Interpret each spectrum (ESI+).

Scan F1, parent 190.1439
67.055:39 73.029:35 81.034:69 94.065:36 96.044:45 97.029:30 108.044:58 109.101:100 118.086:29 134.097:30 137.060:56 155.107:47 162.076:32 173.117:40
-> The ion is C9H20NO3+. (p = 0.94). Retention time: 585 s.
Fragment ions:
- 173.117 C9H17O3+ (NH3 lost)
- 155.107 C9H15O2+ (H2O + NH3 lost)
- 109.101 C8H13+ (CH7NO3 lost)
- 97.029 C5H5O2+ (C4H15NO lost)
- 81.034 C5H5O+
- 73.029 C3H5O2+
- 67.055 C5H7+

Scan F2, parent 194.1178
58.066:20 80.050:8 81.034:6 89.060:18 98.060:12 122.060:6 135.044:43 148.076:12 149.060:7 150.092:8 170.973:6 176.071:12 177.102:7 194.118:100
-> The ion is C11H16NO2+. (p = 0.99). Retention time: 586 s.
Fragment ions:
- 194.118 C11H16NO2+ (precursor)
- 150.092 C9H12NO+ (C2H4O lost)
- 149.060 C9H9O2+ (C2H7N lost)
- 148.076 C9H10NO+ (C2H6O lost)
- 135.044 C8H7O2+ (C3H9N lost)
- 122.060 C7H8NO+ (C4H8O lost)
- 98.060 C5H8NO+ (C6H8O lost)
- 81.034 C5H5O+
- 80.050 C5H6N+
- 58.066 C3H8N+
Candidates, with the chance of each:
- 16% (3-carboxyphenyl)methyl-trimethylazanium, C[N+](C)(C)Cc1cccc(C(=O)O)c1 as [M]+
- 15% (4-carboxyphenyl)methyl-trimethylazanium, C[N+](C)(C)Cc1ccc(C(=O)O)cc1 as [M]+
- 8% 1,3-Benzodioxolylbutanamine, CCC(N)Cc1ccc2c(c1)OCO2 as [M+H]+
- 3% C[N+](C)(C)Cc1ccc2c(c1)OCO2 as [M]+ (in silico)
- 58% something else

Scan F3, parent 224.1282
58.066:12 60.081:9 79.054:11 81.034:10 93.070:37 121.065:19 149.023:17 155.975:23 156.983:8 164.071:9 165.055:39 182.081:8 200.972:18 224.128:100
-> The ion is C12H18NO3+. (p = 1.00). Retention time: 586 s.
Fragment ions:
- 224.128 C12H18NO3+ (precursor)
- 182.081 C9H12NO3+ (C3H6 lost)
- 165.055 C9H9O3+ (C3H9N lost)
- 164.071 C9H10NO2+ (C3H8O lost)
- 121.065 C8H9O+
- 93.070 C7H9+
- 81.034 C5H5O+
- 79.054 C6H7+
- 60.081 C3H10N+
- 58.066 C3H8N+

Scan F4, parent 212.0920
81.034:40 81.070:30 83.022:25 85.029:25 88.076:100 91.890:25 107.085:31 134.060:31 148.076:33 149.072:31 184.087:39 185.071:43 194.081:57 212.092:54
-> The ion is C10H14NO4+. (p = 0.98). Retention time: 587 s.
Fragment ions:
- 212.092 C10H14NO4+ (precursor)
- 194.081 C10H12NO3+ (H2O lost)
- 148.076 C9H10NO+ (CH2O2 + H2O lost)
- 134.060 C8H8NO+ (C2H6O3 lost)
- 107.085 C8H11+
- 88.076 C4H10NO+
- 85.029 C4H5O2+
- 81.070 C6H9+
- 81.034 C5H5O+
Candidates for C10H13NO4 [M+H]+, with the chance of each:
- 9% 4-[2-formyl-5-(hydroxymethyl)pyrrol-1-yl]butanoic acid, O=Cc1ccc(CO)n1CCCC(=O)O
- 4% OCC1OC(O)C(n2cccc2)=CC1O
- 87% something else

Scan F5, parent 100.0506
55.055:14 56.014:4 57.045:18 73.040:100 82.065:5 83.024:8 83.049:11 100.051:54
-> Ion C3H6N3O+, likely [M+H]+ of C3H5N3O; structure open. (p = 0.98). Retention time: 588 s.
Fragment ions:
- 100.051 C3H6N3O+ (precursor)
- 83.024 C3H3N2O+ (NH3 lost)
- 73.040 C2H5N2O+ (HCN lost)
- 57.045 C2H5N2+ (HNCO lost)
- 56.014 C2H2NO+ (CH4N2 lost)
Candidates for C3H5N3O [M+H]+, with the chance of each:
- 13% cyanomethylurea, N#CCNC(N)=O
- 7% 5-amino-1H-imidazol-4-ol, Nc1[nH]cnc1O
- 6% N=C1OC(=N)C1N (in silico)
- 5% 4-amino-1,3-dihydroimidazol-2-one, Nc1c[nH]c(=O)[nH]1
- 5% 2,5-dihydro-1H-1,3,5-triazin-6-one, O=C1NC=NCN1
- 64% something else

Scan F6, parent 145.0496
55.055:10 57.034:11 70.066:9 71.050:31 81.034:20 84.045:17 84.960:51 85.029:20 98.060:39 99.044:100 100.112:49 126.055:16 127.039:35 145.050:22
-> The ion is C6H9O4+. (p = 1.00). Retention time: 589 s.
Fragment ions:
- 145.050 C6H9O4+ (precursor)
- 127.039 C6H7O3+ (H2O lost)
- 99.044 C5H7O2+ (CH2O2 lost)
- 85.029 C4H5O2+ (C2H4O2 lost)
- 81.034 C5H5O+ (CH2O2 + H2O lost)
- 71.050 C4H7O+ (C2H2O3 lost)
- 57.034 C3H5O+ (C3H4O3 lost)
- 55.055 C4H7+ (C2H2O4 lost)

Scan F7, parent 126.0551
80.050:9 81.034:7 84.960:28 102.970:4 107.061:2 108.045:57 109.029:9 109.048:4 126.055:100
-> Ion C6H8NO2+, likely [M+H]+ of C6H7NO2; structure open. Class: Phenols. (p = 0.96). Retention time: 595 s.
Fragment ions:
- 126.055 C6H8NO2+ (precursor)
- 109.029 C6H5O2+ (NH3 lost)
- 108.045 C6H6NO+ (H2O lost)
- 81.034 C5H5O+ (CH3NO lost)
- 80.050 C5H6N+ (CH2O2 lost)
Candidates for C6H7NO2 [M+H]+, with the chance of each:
- 4% 4-aminobenzene-1,3-diol, Nc1ccc(O)cc1O
- 4% 4-Aminocatechol, Nc1ccc(O)c(O)c1
- 4% 3-aminobenzene-1,2-diol, Nc1cccc(O)c1O
- 4% 2-aminobenzene-1,3-diol, Nc1c(O)cccc1O
- 4% aminohydroquinone, Nc1cc(O)ccc1O
- 80% something else

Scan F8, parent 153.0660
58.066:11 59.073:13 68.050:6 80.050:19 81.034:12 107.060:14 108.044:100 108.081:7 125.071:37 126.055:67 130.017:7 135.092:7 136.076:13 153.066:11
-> Ion C7H9N2O2+, likely [M+H]+ of C7H8N2O2; structure open. (p = 0.85). Retention time: 595 s.
Fragment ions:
- 153.066 C7H9N2O2+ (precursor)
- 126.055 C6H8NO2+ (HCN lost)
- 125.071 C6H9N2O+ (CO lost)
- 108.044 C6H6NO+ (CH3NO lost)
- 107.060 C6H7N2+ (CH2O2 lost)
- 81.034 C5H5O+ (C2H4N2O lost)
- 80.050 C5H6N+ (C2H3NO2 lost)
- 68.050 C4H6N+ (C3H3NO2 lost)

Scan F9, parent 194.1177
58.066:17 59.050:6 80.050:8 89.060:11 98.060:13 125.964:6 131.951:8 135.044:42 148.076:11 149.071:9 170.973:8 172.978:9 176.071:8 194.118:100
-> The ion is C11H16NO2+. (p = 0.99). Retention time: 596 s.
Fragment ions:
- 194.118 C11H16NO2+ (precursor)
- 148.076 C9H10NO+ (C2H6O lost)
- 135.044 C8H7O2+ (C3H9N lost)
- 98.060 C5H8NO+ (C6H8O lost)
- 80.050 C5H6N+
- 59.050 C3H7O+
- 58.066 C3H8N+
Candidates, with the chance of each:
- 16% (3-carboxyphenyl)methyl-trimethylazanium, C[N+](C)(C)Cc1cccc(C(=O)O)c1 as [M]+
- 15% (4-carboxyphenyl)methyl-trimethylazanium, C[N+](C)(C)Cc1ccc(C(=O)O)cc1 as [M]+
- 8% 1,3-Benzodioxolylbutanamine, CCC(N)Cc1ccc2c(c1)OCO2 as [M+H]+
- 3% C[N+](C)(C)Cc1ccc2c(c1)OCO2 as [M]+ (in silico)
- 58% something else

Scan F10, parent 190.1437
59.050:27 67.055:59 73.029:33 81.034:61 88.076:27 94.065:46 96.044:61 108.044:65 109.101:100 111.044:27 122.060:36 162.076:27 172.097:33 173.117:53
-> The ion is C9H20NO3+. (p = 0.94). Retention time: 596 s.
Fragment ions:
- 173.117 C9H17O3+ (NH3 lost)
- 109.101 C8H13+ (CH7NO3 lost)
- 81.034 C5H5O+
- 73.029 C3H5O2+
- 67.055 C5H7+
- 59.050 C3H7O+

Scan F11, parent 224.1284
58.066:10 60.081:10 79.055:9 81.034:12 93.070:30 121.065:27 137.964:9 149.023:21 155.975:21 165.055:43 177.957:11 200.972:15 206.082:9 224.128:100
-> The ion is C12H18NO3+. (p = 0.90). Retention time: 597 s.
Fragment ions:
- 224.128 C12H18NO3+ (precursor)
- 165.055 C9H9O3+ (C3H9N lost)
- 121.065 C8H9O+
- 93.070 C7H9+
- 81.034 C5H5O+
- 79.055 C6H7+
- 60.081 C3H10N+
- 58.066 C3H8N+

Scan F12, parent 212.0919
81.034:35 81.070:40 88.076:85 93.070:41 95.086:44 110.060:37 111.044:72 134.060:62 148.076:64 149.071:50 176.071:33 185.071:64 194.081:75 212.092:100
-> The ion is C10H14NO4+. (p = 0.99). Retention time: 597 s.
Fragment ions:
- 212.092 C10H14NO4+ (precursor)
- 194.081 C10H12NO3+ (H2O lost)
- 176.071 C10H10NO2+ (2 H2O lost)
- 148.076 C9H10NO+ (CH2O2 + H2O lost)
- 134.060 C8H8NO+ (C2H6O3 lost)
- 111.044 C6H7O2+
- 110.060 C6H8NO+
- 95.086 C7H11+
- 93.070 C7H9+
- 88.076 C4H10NO+
- 81.070 C6H9+
- 81.034 C5H5O+
Candidates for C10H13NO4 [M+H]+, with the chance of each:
- 9% 4-[2-formyl-5-(hydroxymethyl)pyrrol-1-yl]butanoic acid, O=Cc1ccc(CO)n1CCCC(=O)O
- 5% 2-pyrrol-1-ylhexanedioic acid, O=C(O)CCCC(C(=O)O)n1cccc1
- 86% something else

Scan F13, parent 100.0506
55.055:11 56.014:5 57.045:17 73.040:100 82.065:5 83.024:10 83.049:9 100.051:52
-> Ion C3H6N3O+, likely [M+H]+ of C3H5N3O; structure open. (p = 0.98). Retention time: 599 s.
Fragment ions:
- 100.051 C3H6N3O+ (precursor)
- 83.024 C3H3N2O+ (NH3 lost)
- 73.040 C2H5N2O+ (HCN lost)
- 57.045 C2H5N2+ (HNCO lost)
- 56.014 C2H2NO+ (CH4N2 lost)
Candidates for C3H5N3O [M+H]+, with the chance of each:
- 13% cyanomethylurea, N#CCNC(N)=O
- 7% 5-amino-1H-imidazol-4-ol, Nc1[nH]cnc1O
- 6% N=C1OC(=N)C1N (in silico)
- 5% 4-amino-1,3-dihydroimidazol-2-one, Nc1c[nH]c(=O)[nH]1
- 5% 2,5-dihydro-1H-1,3,5-triazin-6-one, O=C1NC=NCN1
- 64% something else

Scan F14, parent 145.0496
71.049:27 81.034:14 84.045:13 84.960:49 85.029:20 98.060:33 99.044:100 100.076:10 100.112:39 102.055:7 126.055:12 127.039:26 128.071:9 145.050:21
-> The ion is C6H9O4+. (p = 1.00). Retention time: 599 s.
Fragment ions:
- 145.050 C6H9O4+ (precursor)
- 127.039 C6H7O3+ (H2O lost)
- 99.044 C5H7O2+ (CH2O2 lost)
- 85.029 C4H5O2+ (C2H4O2 lost)
- 81.034 C5H5O+ (CH2O2 + H2O lost)
- 71.049 C4H7O+ (C2H2O3 lost)

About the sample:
Species: Homo sapiens
Acquired on: Q Exactive
Study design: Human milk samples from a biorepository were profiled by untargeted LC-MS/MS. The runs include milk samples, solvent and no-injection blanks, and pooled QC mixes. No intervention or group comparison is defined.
Material: human milk
